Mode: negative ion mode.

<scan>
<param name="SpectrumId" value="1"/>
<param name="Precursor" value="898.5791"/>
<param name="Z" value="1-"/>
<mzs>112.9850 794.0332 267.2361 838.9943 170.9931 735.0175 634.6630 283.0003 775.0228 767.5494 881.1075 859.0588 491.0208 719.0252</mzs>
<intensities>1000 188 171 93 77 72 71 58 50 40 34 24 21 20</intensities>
<label>"C2H2NaO4-" "" "" "" "" "" "" "" "" "" "" "" "" ""</label>
</scan>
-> The ion is C46H86NNaO12P-. Another ion of the same compound would help confirm this. RT = 13.5 min Collision energy 20.

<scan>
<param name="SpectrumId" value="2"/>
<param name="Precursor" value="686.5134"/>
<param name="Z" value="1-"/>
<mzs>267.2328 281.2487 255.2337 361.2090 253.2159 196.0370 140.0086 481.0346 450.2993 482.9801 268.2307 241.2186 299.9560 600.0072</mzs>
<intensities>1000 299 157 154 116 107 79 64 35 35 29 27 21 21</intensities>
<label>"C17H31O2-" "C18H33O2-" "" "" "C16H29O2-" "C5H11NO5P-" "" "" "" "" "" "" "" ""</label>
</scan>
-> C38H73NO7P-; most likely C38H74NO7P as [M-H]-. No structure assigned. RT = 13.4 min Collision energy 40.

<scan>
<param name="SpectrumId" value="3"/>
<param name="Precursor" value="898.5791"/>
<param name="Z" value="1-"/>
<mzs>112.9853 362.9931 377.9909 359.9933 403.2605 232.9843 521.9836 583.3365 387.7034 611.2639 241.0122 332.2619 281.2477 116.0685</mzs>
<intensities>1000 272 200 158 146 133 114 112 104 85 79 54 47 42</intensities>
<label>"C2H2NaO4-" "" "" "" "" "" "" "C29H53NaO8P-" "" "" "" "" "C18H33O2-" ""</label>
</scan>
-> The ion is C46H86NNaO12P-. Another ion of the same compound would help confirm this. RT = 13.5 min Collision energy 40.

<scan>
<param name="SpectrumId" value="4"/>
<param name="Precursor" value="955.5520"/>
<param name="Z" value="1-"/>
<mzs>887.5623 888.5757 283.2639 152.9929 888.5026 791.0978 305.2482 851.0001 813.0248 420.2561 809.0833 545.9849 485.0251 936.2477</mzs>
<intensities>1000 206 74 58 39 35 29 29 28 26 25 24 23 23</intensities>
<label>"" "" "C18H35O2-" "CH7NaO5P-" "" "" "" "" "" "" "" "" "" ""</label>
</scan>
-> Lipid PI 38:3 (C47H85O13P, [M-H+HCOONa]-); chains and positions are not fixed. Another ion of the same compound would help confirm this. RT = 13.2 min Collision energy 20.

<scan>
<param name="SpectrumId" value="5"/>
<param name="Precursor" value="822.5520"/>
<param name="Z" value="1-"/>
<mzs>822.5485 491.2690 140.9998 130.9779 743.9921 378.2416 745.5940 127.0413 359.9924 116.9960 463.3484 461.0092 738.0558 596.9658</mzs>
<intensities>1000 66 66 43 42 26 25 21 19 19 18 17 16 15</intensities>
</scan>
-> Not annotated. RT = 13.1 min Collision energy 20.

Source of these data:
Acquired on: Agilent 6560 Ion Mobility
Run type: pooled QC
Method: negative mode, DDA, reversed phase lipidomics
Sample metadata: material: Kidney; chromatography: Reversed phase; Thermo Hypersil GOLD aQ (100 x 2.1mm,1.9um)
Data set: Hypertonic stress promotes intracellular lipid accumulation via glutamine anaplerosis
Repository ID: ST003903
